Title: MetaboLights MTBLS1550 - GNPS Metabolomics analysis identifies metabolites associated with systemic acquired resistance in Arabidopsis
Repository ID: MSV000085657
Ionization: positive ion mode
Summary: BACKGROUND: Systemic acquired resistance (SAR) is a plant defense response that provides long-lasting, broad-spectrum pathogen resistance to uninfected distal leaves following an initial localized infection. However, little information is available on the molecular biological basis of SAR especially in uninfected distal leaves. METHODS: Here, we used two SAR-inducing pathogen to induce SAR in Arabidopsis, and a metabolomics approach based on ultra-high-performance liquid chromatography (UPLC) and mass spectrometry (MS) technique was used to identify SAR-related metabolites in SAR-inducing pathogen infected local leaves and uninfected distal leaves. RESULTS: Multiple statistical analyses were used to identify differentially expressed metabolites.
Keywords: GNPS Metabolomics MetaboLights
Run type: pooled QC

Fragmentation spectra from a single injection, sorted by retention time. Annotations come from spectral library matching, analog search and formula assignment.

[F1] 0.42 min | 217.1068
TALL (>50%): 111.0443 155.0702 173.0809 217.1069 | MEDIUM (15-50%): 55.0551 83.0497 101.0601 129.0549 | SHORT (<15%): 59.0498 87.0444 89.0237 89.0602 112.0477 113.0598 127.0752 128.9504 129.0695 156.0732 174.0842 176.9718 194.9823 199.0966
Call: Composition C10H17O5+; not identified further.

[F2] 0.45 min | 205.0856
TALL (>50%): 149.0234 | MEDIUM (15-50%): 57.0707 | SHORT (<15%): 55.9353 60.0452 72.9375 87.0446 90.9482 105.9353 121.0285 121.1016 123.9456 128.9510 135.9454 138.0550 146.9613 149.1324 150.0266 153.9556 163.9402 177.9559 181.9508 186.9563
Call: Composition C12H13O3+; not identified further. Class: Benzene and substituted derivatives.
Ranked candidates for C12H14O4 [M+H-H2O]+: Monobutyl phthalate, CCCCOC(=O)c1ccccc1C(=O)O 10% | something else 90%

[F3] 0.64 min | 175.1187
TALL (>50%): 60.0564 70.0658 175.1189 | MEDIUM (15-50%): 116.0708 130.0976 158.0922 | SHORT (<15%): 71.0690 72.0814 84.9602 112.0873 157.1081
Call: [M+H]+, C6H14N4O2, N=C(N)NCCCC(N)C(=O)O, Arginine [level 2]

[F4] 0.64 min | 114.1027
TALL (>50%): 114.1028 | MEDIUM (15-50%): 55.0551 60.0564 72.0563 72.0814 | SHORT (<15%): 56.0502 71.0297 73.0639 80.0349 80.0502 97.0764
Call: Ion C5H12N3+, likely [M+H]+ of C5H11N3; structure open.
Ranked candidates for C5H11N3 [M+H]+: 2-but-3-enylguanidine, C=CCCN=C(N)N 5% | pyrrolidine-1-carboximidamide, N=C(N)N1CCCC1 5% | 4,5,6,7-tetrahydro-1H-1,3-diazepin-2-amine, NC1=NCCCCN1 3% | something else 87%

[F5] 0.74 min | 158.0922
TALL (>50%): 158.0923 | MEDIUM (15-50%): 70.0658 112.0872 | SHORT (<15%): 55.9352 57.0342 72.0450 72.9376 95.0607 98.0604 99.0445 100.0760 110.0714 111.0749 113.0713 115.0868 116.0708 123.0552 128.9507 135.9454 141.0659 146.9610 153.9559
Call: Ion C6H12N3O2+, likely [M+H]+ of C6H11N3O2; structure open. Class: Carboxylic acids and derivatives.
Ranked candidates for C6H11N3O2 [M+H]+: 2-amino-5-(cyanoamino)pentanoic acid, N#CNCCCC(N)C(=O)O 30% | NC1=NCCCC(C(=O)O)N1 23% | 2-amino-2-(propyliminomethylimino)acetic acid, CCCN=CN=C(N)C(=O)O 4% | something else 43%

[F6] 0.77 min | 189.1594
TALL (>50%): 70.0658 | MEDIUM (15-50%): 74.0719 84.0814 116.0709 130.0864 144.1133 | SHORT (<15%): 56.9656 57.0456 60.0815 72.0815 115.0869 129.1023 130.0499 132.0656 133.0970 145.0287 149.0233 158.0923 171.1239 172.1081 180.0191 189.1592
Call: Composition C9H21N2O2+; not identified further. Class: Carboxylic acids and derivatives.

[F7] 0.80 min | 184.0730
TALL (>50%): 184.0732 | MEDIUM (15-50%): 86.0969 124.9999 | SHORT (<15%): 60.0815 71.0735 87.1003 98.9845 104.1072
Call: [M]+ of Phosphocholine (C5H15NO4P); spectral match. C[N+](C)(C)CCOP(=O)(O)O

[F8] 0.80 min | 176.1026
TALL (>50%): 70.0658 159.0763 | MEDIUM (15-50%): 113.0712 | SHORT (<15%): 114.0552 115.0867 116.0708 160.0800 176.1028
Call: Putatively Citrulline (C6H13N3O3, [M+H]+): C(CCNC(N)=O)C(N)C(=O)O. Class: Carboxylic acids and derivatives.

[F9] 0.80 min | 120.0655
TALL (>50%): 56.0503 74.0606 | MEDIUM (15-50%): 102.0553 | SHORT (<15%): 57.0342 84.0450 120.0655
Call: Ion C4H10NO3+, likely [M+H]+ of C4H9NO3; structure open.
Ranked candidates for C4H9NO3 [M+H]+: threonine, CC(O)C(N)C(=O)O 16% | something else 84%

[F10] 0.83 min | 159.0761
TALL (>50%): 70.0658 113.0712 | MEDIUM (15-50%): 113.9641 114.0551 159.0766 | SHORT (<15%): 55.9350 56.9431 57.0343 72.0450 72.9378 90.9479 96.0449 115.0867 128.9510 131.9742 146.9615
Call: Composition C6H11N2O3+; not identified further. Class: Carboxylic acids and derivatives.

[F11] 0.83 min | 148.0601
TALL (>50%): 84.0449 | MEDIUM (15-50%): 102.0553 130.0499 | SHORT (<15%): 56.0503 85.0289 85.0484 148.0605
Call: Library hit: glutamic acid; C5H9NO4; [M+H]+; NC(CCC(=O)O)C(=O)O. Stereochemistry is not determined.

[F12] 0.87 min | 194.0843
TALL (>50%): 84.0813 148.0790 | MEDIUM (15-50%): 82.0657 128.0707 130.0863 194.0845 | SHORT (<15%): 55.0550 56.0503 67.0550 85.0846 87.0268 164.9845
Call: Ion C7H16NO3S+, likely [M+H]+ of C7H15NO3S; structure open. Class: Carboxylic acids and derivatives.

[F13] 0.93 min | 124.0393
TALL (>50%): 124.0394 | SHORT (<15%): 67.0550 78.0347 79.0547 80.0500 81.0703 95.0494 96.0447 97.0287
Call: Ion C6H6NO2+, likely [M+H]+ of C6H5NO2; structure open.
Ranked candidates for C6H5NO2 [M+H]+: nicotinic acid, O=C(O)c1cccnc1 34% | Isonicotinic acid, O=C(O)c1ccncc1 7% | something else 59%

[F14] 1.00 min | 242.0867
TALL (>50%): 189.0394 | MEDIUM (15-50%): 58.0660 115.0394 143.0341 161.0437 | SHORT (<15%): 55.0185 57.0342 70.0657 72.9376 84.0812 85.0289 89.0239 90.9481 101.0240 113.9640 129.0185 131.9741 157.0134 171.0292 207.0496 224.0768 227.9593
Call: Ion C7H16NO8+, likely [M+NH4]+ of C7H12O8; structure open.

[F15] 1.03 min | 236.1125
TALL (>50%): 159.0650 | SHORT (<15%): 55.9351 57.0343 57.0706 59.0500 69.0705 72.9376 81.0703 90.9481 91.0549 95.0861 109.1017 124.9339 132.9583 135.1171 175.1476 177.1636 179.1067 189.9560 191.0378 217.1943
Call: Composition C9H18NO6+; not identified further.
Ranked candidates for C9H14O6 [M+NH4]+: triacetin, CC(=O)OCC(COC(C)=O)OC(C)=O 33% | something else 67%

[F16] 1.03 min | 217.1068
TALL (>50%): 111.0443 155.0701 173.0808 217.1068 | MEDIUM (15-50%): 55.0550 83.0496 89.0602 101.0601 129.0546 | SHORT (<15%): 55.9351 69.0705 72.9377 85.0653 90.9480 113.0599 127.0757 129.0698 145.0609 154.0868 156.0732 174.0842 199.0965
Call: Composition C10H17O5+; not identified further.

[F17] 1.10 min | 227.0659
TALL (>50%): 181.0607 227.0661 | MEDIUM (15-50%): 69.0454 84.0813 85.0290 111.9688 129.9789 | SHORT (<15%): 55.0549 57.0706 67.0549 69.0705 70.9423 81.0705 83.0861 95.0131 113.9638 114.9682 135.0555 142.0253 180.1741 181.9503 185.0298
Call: Composition C9H11N2O5+; not identified further.

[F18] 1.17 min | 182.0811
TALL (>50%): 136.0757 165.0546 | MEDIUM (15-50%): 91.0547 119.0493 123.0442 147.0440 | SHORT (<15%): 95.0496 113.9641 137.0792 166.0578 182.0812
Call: Composition C9H12NO3+; not identified further. Class: Carboxylic acids and derivatives.

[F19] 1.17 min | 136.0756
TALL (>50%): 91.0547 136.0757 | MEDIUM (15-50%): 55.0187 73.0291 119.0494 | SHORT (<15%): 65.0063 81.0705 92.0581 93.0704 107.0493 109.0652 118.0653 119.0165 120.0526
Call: Composition C8H10NO+; not identified further. Possibly formed in the source.

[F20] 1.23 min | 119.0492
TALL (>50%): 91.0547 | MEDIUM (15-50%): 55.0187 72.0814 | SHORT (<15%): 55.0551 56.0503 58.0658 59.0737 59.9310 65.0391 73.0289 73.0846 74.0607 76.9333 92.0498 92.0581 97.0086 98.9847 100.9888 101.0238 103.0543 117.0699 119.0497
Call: Composition C8H7O+; not identified further. Possibly formed in the source.

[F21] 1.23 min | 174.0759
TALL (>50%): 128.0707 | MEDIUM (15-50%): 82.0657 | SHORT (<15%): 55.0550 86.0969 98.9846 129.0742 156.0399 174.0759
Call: Ion C7H12NO4+, likely [M+H]+ of C7H11NO4; structure open. Class: Carboxylic acids and derivatives.

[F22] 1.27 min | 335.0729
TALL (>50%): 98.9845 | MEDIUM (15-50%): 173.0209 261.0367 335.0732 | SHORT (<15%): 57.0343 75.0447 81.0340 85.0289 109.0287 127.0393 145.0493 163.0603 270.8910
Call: Ion C9H20O11P+, likely [M+H]+ of C9H19O11P; structure open. Class: Glycerophospholipids.
Ranked candidates for C9H19O11P [M+H]+: Glycerylphosphoinositol, O=P(O)(OCC(O)CO)OC1C(O)C(O)C(O)C(O)C1O 39% | O=P(O)(OCC(O)CO)OC1OC(CO)C(O)C(O)C1O 4% | O=P(O)(OC(CO)CO)OC1C(O)C(O)C(O)C(O)C1O (in silico) 3% | something else 54%

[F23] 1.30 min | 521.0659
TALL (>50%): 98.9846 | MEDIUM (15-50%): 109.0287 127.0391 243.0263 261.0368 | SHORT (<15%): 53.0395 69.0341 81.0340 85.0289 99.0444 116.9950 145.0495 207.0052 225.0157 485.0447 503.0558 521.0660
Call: Composition C12H27O18P2+; not identified further. Class: Organooxygen compounds.

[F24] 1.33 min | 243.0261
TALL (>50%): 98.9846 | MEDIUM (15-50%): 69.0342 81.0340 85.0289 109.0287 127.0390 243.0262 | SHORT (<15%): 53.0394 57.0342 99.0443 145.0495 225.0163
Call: Composition C6H12O8P+; not identified further. Class: Organooxygen compounds.

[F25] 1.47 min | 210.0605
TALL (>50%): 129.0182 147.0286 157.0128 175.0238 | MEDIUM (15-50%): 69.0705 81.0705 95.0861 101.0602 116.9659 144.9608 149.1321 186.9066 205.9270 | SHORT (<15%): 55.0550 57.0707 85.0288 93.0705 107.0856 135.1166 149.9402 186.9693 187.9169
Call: Composition C6H12NO7+; not identified further.
